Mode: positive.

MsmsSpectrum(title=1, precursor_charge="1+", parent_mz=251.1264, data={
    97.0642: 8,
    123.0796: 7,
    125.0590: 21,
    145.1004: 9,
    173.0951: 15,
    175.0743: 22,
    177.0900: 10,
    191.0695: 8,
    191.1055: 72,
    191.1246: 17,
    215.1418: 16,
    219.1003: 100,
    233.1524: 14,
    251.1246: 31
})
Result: The ion is C14H19O4+. RT 398 s.
Assigned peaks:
  97.0642 C6H9O+
  123.0796 C8H11O+
  125.0590 C7H9O2+
  145.1004 C11H13+
  173.0951 C12H13O+
  175.0743 C11H11O2+
  177.0900 C11H13O2+
  191.0695 C11H11O3+
  191.1055 C12H15O2+
  219.1003 C13H15O3+
  251.1246 C14H19O4+ precursor

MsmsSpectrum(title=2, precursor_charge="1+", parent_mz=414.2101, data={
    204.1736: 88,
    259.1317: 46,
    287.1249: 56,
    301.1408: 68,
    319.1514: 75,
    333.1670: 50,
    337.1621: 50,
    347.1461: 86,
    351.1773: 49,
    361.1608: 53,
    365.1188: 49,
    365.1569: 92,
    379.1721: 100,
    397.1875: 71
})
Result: The ion is C20H32NO8+. RT 399 s.
Assigned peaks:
  204.1736 C14H22N+
  301.1408 C18H21O4+
  319.1514 C18H23O5+
  333.1670 C19H25O5+
  337.1621 C18H25O6+
  347.1461 C19H23O6+
  351.1773 C19H27O6+
  365.1569 C19H25O7+
  379.1721 C20H27O7+

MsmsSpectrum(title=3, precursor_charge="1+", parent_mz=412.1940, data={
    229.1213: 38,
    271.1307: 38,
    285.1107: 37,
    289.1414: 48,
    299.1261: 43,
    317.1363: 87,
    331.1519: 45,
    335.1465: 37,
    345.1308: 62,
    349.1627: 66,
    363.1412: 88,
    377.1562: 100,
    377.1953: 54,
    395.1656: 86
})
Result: Ion C20H30NO8+, likely [M+NH4]+ of C20H26O8; structure open. RT 399 s.
Assigned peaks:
  229.1213 C15H17O2+
  271.1307 C17H19O3+
  285.1107 C17H17O4+
  289.1414 C17H21O4+
  299.1261 C18H19O4+
  317.1363 C18H21O5+
  331.1519 C19H23O5+
  335.1465 C18H23O6+
  345.1308 C19H21O6+
  349.1627 C19H25O6+
  363.1412 C19H23O7+
  377.1562 C20H25O7+

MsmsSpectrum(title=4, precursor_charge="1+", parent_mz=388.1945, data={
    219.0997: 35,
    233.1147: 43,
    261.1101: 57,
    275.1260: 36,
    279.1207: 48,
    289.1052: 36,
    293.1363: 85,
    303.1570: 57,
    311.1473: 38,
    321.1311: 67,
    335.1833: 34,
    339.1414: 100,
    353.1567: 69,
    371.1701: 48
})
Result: Ion C18H30NO8+, likely [M+NH4]+ of C18H26O8; structure open. RT 399 s.
Assigned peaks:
  261.1101 C15H17O4+
  275.1260 C16H19O4+
  279.1207 C15H19O5+
  289.1052 C16H17O5+
  293.1363 C16H21O5+
  311.1473 C16H23O6+
  321.1311 C17H21O6+
  339.1414 C17H23O7+
  353.1567 C18H25O7+

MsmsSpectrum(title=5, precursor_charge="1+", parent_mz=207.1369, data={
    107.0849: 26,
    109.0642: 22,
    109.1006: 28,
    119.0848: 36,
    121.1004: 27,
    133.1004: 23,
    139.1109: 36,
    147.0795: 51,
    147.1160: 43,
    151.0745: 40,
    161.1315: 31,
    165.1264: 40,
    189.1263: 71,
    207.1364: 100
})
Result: The ion is C13H19O2+. RT 399 s.
Assigned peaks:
  107.0849 C8H11+
  109.0642 C7H9O+
  109.1006 C8H13+
  119.0848 C9H11+
  121.1004 C9H13+
  133.1004 C10H13+
  139.1109 C9H15O+
  147.0795 C10H11O+
  147.1160 C11H15+
  151.0745 C9H11O2+
  161.1315 C12H17+
  165.1264 C11H17O+
  189.1263 C13H17O+
  207.1364 C13H19O2+ precursor

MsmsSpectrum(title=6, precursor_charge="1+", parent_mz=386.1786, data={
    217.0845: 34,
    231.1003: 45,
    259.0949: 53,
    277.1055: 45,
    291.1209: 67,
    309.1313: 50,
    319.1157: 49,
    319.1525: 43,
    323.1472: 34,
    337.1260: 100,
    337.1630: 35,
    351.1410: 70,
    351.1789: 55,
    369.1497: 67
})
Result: Ion C18H28NO8+, likely [M+NH4]+ of C18H24O8; structure open. RT 399 s.
Assigned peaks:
  259.0949 C15H15O4+
  277.1055 C15H17O5+
  291.1209 C16H19O5+
  309.1313 C16H21O6+
  319.1157 C17H19O6+
  323.1472 C17H23O6+
  337.1260 C17H21O7+
  351.1410 C18H23O7+

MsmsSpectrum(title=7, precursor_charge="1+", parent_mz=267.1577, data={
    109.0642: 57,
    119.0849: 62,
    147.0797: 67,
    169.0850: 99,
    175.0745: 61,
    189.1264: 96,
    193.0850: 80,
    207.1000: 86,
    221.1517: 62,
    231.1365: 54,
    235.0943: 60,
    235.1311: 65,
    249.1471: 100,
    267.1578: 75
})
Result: The ion is C15H23O4+. RT 400 s.
Assigned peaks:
  109.0642 C7H9O+
  119.0849 C9H11+
  147.0797 C10H11O+
  169.0850 C9H13O3+
  189.1264 C13H17O+
  193.0850 C11H13O3+
  207.1000 C12H15O3+
  221.1517 C14H21O2+
  231.1365 C15H19O2+
  235.1311 C14H19O3+
  249.1471 C15H21O3+
  267.1578 C15H23O4+ precursor

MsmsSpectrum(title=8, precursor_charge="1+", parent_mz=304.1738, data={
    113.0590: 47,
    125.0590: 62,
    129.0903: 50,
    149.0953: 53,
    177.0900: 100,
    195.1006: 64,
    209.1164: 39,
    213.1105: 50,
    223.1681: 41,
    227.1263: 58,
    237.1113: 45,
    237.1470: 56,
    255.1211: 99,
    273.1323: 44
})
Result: The ion is C14H26NO6+. RT 400 s.
Assigned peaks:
  113.0590 C6H9O2+
  125.0590 C7H9O2+
  129.0903 C7H13O2+
  149.0953 C10H13O+
  177.0900 C11H13O2+
  195.1006 C11H15O3+
  209.1164 C12H17O3+
  213.1105 C11H17O4+
  227.1263 C12H19O4+
  237.1113 C13H17O4+
  255.1211 C13H19O5+
  273.1323 C13H21O6+

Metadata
Listed for the study as a whole: environmental samples, Synechococcus
Mass spectrometer: Q Exactive Plus
Preparation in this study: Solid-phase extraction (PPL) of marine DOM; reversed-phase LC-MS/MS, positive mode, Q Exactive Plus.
Material: marine dissolved organic matter
Method: positive mode MS2, Q Exactive Plus
Data set: DOM Inter-Laboratory-LCMS-2021-Lab030
MassIVE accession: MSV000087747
